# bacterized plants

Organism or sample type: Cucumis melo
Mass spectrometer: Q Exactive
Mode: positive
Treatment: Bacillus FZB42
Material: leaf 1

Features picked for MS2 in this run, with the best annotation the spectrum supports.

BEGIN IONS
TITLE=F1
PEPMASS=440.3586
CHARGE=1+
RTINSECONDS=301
173.1537 999 C10H21O2+
115.1119 494 C7H15O+
117.0909 350 C6H13O2+
231.1961 78 C13H27O3+
423.3308 76 C22H47O7+ (NH3 lost)
271.9870 54
82.0878 47
END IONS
Likely formula C22H46O7 ([M+NH4]+, ion C22H50NO7+). Likely class: Organooxygen compounds.
Ranked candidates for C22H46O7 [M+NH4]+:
- CCCCOCC(C)OCC(C)OCC(C)OCC(C)OCC(C)OCC(C)O, p=42%
- CCCCOC(C)COC(C)COC(C)COC(C)COC(C)COC(C)CO, p=18%
- CC(C)COC(C)COC(C)COC(C)COC(C)COC(C)COC(C)CO, p=9%
- none of these, p=31%

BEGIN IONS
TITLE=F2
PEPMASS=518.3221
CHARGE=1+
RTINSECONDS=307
104.1070 999 C5H14NO+
459.2482 581 C21H41NaO7P+ (C3H9N lost)
146.9818 178 C2H5NaO4P+
86.0966 168 C5H12N+
518.3215 130 C24H50NNaO7P+ (precursor)
313.2726 83
END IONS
Lipid LPC 16:0 (C24H50NO7P, [M+Na]+), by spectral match.

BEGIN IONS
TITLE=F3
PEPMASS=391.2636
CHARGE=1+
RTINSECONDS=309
391.2635 999 C27H35O2+ (precursor)
145.1012 580 C11H13+
105.0699 510 C8H9+
157.1013 496 C12H13+
119.0855 480 C9H11+
93.0699 441 C7H9+
95.0491 401 C6H7O+
121.1012 353 C9H13+
81.0700 343 C6H9+
143.0855 315 C11H11+
197.1323 310 C15H17+
171.1168 306 C13H15+
107.0856 306 C8H11+
209.1326 292 C16H17+
133.1010 276 C10H13+
183.1167 269 C14H15+
195.1169 264 C15H15+
169.1012 264 C13H13+
373.2526 261 C27H33O+ (H2O lost)
131.0855 245 C10H11+
95.0856 239 C7H11+
159.1170 239 C12H15+
207.1171 226 C16H15+
221.1325 223 C17H17+
173.1324 215 C13H17+
223.1483 206 C17H19+
91.0543 189 C7H7+
249.1638 185 C19H21+
161.0961 178 C11H13O+
109.1012 170 C8H13+
121.0649 168 C8H9O+
181.1013 163 C14H13+
235.1486 153 C18H19+
79.0544 150 C6H7+
147.1169 147 C11H15+
233.1327 146 C18H17+
END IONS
Ion formula probably C27H35O2+.

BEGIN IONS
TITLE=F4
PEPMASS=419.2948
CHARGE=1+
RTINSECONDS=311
119.0856 999 C9H11+
145.1012 907 C11H13+
105.0700 715 C8H9+
157.1013 664 C12H13+
133.1013 649 C10H13+
159.1171 616 C12H15+
109.0650 610 C7H9O+
131.0856 605 C10H11+
93.0699 557 C7H9+
107.0856 492 C8H11+
173.1326 432 C13H17+
143.0854 412 C11H11+
171.1169 395 C13H15+
121.1012 366 C9H13+
183.1169 347 C14H15+
135.1167 322 C10H15+
169.1012 321 C13H13+
95.0853 299 C7H11+
175.1486 298 C13H19+
209.1322 295 C16H17+
81.0701 295 C6H9+
147.1171 258 C11H15+
91.0544 246 C7H7+
195.1163 246 C15H15+
187.1483 244 C14H19+
185.1323 239 C14H17+
109.1014 238 C8H13+
197.1322 222 C15H17+
199.1485 195 C15H19+
135.0803 188 C9H11O+
117.0698 168 C9H9+
223.1486 163 C17H19+
142.0779 161 C11H10+•
201.1271 157 C14H17O+
181.1015 152 C14H13+
156.0938 148 C12H12+•
END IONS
Ion formula probably C29H39O2+.

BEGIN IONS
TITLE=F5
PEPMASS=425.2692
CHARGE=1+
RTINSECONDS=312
107.0855 999 C8H11+
83.0857 878 C6H11+
95.0491 867 C6H7O+
97.0648 782 C6H9O+
157.1013 668 C12H13+
105.0699 659 C8H9+
298.1926 593 C20H26O2+•
407.2582 574 C27H35O3+ (H2O lost)
145.1012 557 C11H13+
125.0960 554 C8H13O+
113.0961 515 C7H13O+
95.0857 513 C7H11+
93.0699 457 C7H9+
169.1010 439 C13H13+
211.1481 431 C16H19+
119.0856 420 C9H11+
139.1117 399 C9H15O+
171.1168 389 C13H15+
239.1434 359 C17H19O+
181.1224 329 C11H17O2+
131.0857 282 C10H11+
221.1328 280 C17H17+
143.0856 276 C11H11+
209.1324 271 C16H17+
155.1065 257 C9H15O2+
133.1012 255 C10H13+
81.0701 253 C6H9+
79.0545 250 C6H7+
121.0647 242 C8H9O+
83.0493 218 C5H7O+
156.0936 201 C12H12+•
183.1172 199 C14H15+
123.0809 198 C8H11O+
91.0541 198 C7H7+
197.1325 196 C15H17+
195.1168 194 C15H15+
END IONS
Composition C27H37O4+; not identified further.

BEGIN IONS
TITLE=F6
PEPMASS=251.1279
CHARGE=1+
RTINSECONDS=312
133.0648 999 C9H9O+
END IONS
Composition C14H19O4+; not identified further.

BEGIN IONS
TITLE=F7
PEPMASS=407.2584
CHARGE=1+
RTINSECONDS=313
133.0648 999 C9H9O+
95.0492 969 C6H7O+
298.1926 891 C20H26O2+•
97.0648 838 C6H9O+
407.2584 613 C27H35O3+ (precursor)
105.0698 600 C8H9+
157.1012 598 C12H13+
107.0856 561 C8H11+
139.1117 536 C9H15O+
145.1011 497 C11H13+
113.0960 473 C7H13O+
169.1013 446 C13H13+
95.0856 438 C7H11+
143.0857 437 C11H11+
171.1167 430 C13H15+
83.0856 423 C6H11+
119.0856 404 C9H11+
211.1481 383 C16H19+
93.0698 363 C7H9+
195.1167 359 C15H15+
221.1331 355 C17H17+
209.1324 327 C16H17+
239.1434 324 C17H19O+
91.0543 265 C7H7+
197.1327 260 C15H17+
125.0965 258 C8H13O+
81.0701 258 C6H9+
133.1007 255 C10H13+
181.1221 246 C11H17O2+
131.0853 236 C10H11+
121.0649 235 C8H9O+
161.0960 233 C11H13O+
83.0492 221 C5H7O+
79.0544 213 C6H7+
121.1011 213 C9H13+
183.1168 209 C14H15+
END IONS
Ion formula probably C27H35O3+.

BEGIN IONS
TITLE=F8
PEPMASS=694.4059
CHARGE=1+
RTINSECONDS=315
511.3394 999
146.9819 270 C2H5NaO4P+
86.0965 236 C5H12N+
635.3342 225 C32H53NaO9P+ (C3H9N lost)
694.4031 105 C35H62NNaO9P+ (precursor)
109.1012 83 C8H13+
184.0736 48
END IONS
Composition C35H62NNaO9P+; not identified further. Another ion of the same compound would help confirm this.

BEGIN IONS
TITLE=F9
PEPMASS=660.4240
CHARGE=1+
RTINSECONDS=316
519.4045 999 C32H55O5+
149.1326 300 C11H17+
241.1799 278 C14H25O3+
93.0699 246 C7H9+
81.0701 208 C6H9+
83.0857 197 C6H11+
107.0856 181 C8H11+
121.1012 176 C9H13+
167.1431 168 C11H19O+
95.0856 157 C7H11+
79.0545 138 C6H7+
109.1012 93 C8H13+
97.0649 74 C6H9O+
135.1168 72 C10H15+
111.0805 65 C7H11O+
97.1012 60 C7H13+
91.0542 59 C7H7+
228.1960 54 C13H26NO2+
105.0700 50 C8H9+
119.0856 49 C9H11+
133.1013 45 C10H13+
261.2215 45 C18H29O+
335.2581 45 C21H35O3+
259.1898 42 C14H27O4+
END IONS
Composition C34H63NO9P+; not identified further.

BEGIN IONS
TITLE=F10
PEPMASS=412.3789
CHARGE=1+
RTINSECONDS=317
412.3787 999 C25H50NO3+ (precursor)
312.2893 778 C19H38NO2+
255.2319 573 C16H31O2+
102.0914 166 C5H12NO+
272.2581 122 C16H34NO2+
85.0650 62 C5H9O+
123.1169 41 C9H15+
84.0809 34 C5H10N+
END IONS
Likely formula C25H49NO3 ([M+H]+, ion C25H50NO3+).
Ranked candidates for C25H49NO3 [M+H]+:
- CCCCCCCCCCCCCC(=O)OCCN1C(C)(C)CC(O)CC1(C)C (in silico), p=18%
- none of these, p=82%

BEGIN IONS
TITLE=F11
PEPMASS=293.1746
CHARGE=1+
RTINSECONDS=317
293.1745 999 C17H25O4+ (precursor)
237.1122 523 C13H17O4+ (C4H8 lost)
209.1174 167 C12H17O3+ (C5H8O lost)
181.0496 118 C9H9O4+
191.1062 74 C12H15O2+
251.1276 60 C14H19O4+ (C3H6 lost)
219.1015 57 C13H15O3+ (C4H10O lost)
111.0440 45 C6H7O2+
153.0544 40 C8H9O3+
173.0959 31 C12H13O+
END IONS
Likely formula C17H24O4 ([M+H]+, ion C17H25O4+).

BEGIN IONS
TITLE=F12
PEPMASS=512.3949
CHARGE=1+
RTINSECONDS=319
312.2892 999 C19H38NO2+
255.2319 534 C16H31O2+
512.3955 481 C29H54NO6+ (precursor)
123.1168 300 C9H15+
102.0914 274 C5H12NO+
81.0701 135 C6H9+
368.3534 61 C23H46NO2+
END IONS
Ion formula probably C29H54NO6+.

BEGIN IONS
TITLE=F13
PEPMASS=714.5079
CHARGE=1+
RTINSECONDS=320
573.4880 999 C37H65O4+
95.0856 224 C7H11+
81.0701 168 C6H9+
93.0699 145 C7H9+
121.1012 122 C9H13+
109.1012 116 C8H13+
79.0545 97 C6H7+
83.0858 93 C6H11+
85.1014 92 C6H13+
184.0733 65 C5H15NO4P+
107.0858 65 C8H11+
119.0854 54 C9H11+
97.1012 52 C7H13+
135.1166 49 C10H15+
105.0699 42 C8H9+
304.2637 41 C20H34NO+
91.0543 40 C7H7+
END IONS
Composition C39H73NO8P+; not identified further.

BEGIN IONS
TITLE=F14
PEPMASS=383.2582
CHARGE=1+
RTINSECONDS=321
221.1540 999 C14H21O2+
165.0915 789 C10H13O2+
93.0700 752 C7H9+
109.1011 681 C8H13+
119.0857 583 C9H11+
383.2585 567 C25H35O3+ (precursor)
121.1014 519 C9H13+
157.1013 519 C12H13+
145.1014 500 C11H13+
105.0700 499 C8H9+
151.0751 474 C9H11O2+
203.1430 462 C14H19O+
107.0857 389 C8H11+
95.0853 383 C7H11+
147.0801 380 C10H11O+
161.0963 380 C11H13O+
133.0650 377 C9H9O+
109.0649 339 C7H9O+
143.0853 317 C11H11+
133.1013 311 C10H13+
175.1119 304 C12H15O+
131.0856 258 C10H11+
147.1170 258 C11H15+
149.0963 223 C10H13O+
135.0802 218 C9H11O+
185.1327 209 C14H17+
123.0801 205 C8H11O+
175.1486 122 C13H19+
137.0961 116 C9H13O+
303.1956 113 C19H27O3+ (C6H8 lost)
173.0966 105 C12H13O+
189.1283 104 C13H17O+
91.0542 103 C7H7+
81.0699 102 C6H9+
183.1172 97 C14H15+
153.0916 94 C9H13O2+
END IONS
Composition C25H35O3+; not identified further.

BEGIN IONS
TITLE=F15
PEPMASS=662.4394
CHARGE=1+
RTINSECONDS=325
521.4202 999 C32H57O5+
241.1800 280 C14H25O3+
81.0701 183 C6H9+
149.1326 164 C11H17+
83.0857 160 C6H11+
95.0856 150 C7H11+
167.1433 121 C11H19O+
107.0855 112 C8H11+
93.0698 102 C7H9+
121.1012 100 C9H13+
109.1012 75 C8H13+
111.0806 62 C7H11O+
184.0735 60 C5H15NO4P+
97.0650 55 C6H9O+
97.1013 46 C7H13+
337.2743 45 C21H37O3+
79.0544 45 C6H7+
228.1957 43 C13H26NO2+
END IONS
Composition C34H65NO9P+; not identified further.

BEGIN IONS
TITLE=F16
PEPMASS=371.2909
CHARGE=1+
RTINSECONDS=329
200.1280 999 C10H18NO3+
182.1175 939 C10H16NO2+
164.1073 595 C10H14NO+
136.1121 511 C9H14N+
155.1066 402 C9H15O2+
312.2532 271 C18H34NO3+ (C2H5NO lost)
137.0961 173 C9H13O+
109.1010 97 C8H13+
242.1402 90
95.0856 82 C7H11+
87.0475 48
91.0401 43
END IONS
Composition C20H39N2O4+; not identified further.

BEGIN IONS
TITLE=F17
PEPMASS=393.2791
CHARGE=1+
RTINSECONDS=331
119.0856 999 C9H11+
145.1013 988 C11H13+
159.1170 802 C12H15+
105.0700 801 C8H9+
93.0700 772 C7H9+
157.1014 754 C12H13+
133.1013 654 C10H13+
95.0856 647 C7H11+
107.0856 642 C8H11+
81.0701 599 C6H9+
95.0491 565 C6H7O+
121.1013 523 C9H13+
131.0855 490 C10H11+
173.1326 481 C13H17+
147.1170 441 C11H15+
143.0856 416 C11H11+
171.1171 408 C13H15+
109.1012 395 C8H13+
135.1168 391 C10H15+
183.1173 338 C14H15+
175.1480 336 C13H19+
161.0962 331 C11H13O+
91.0543 277 C7H7+
121.0646 268 C8H9O+
169.1016 265 C13H13+
185.1323 245 C14H17+
197.1326 243 C15H17+
109.0650 198 C7H9O+
187.1480 191 C14H19+
209.1330 188 C16H17+
79.0546 185 C6H7+
123.1170 182 C9H15+
211.1488 168 C16H19+
117.0699 164 C9H9+
142.0776 160 C11H10+•
161.1326 160 C12H17+
END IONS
Likely formula C27H36O2 ([M+H]+, ion C27H37O2+). Likely class: Prenol lipids.
Ranked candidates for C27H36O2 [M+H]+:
- 3-hydroxy-10'-apo-alpha-carotenal, CC(C=CC=O)=CC=CC=C(C)C=CC=C(C)C=CC1C(C)=CC(O)CC1(C)C, p=37%
- none of these, p=63%

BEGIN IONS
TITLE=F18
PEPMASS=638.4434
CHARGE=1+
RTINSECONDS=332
497.4203 999 C30H57O5+
241.1799 289 C14H25O3+
149.1326 215 C11H17+
83.0857 167 C6H11+
167.1432 142 C11H19O+
95.0856 140 C7H11+
81.0701 103 C6H9+
109.1012 85 C8H13+
97.1012 73 C7H13+
107.0856 65 C8H11+
313.2734 63 C19H37O3+
85.1013 62 C6H13+
239.2375 55 C16H31O+
93.0700 53 C7H9+
97.0649 52 C6H9O+
228.1962 45 C13H26NO2+
121.1013 44 C9H13+
123.1170 42 C9H15+
111.0805 41 C7H11O+
END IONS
Composition C32H65NO9P+; not identified further. Likely class: Glycerophospholipids.
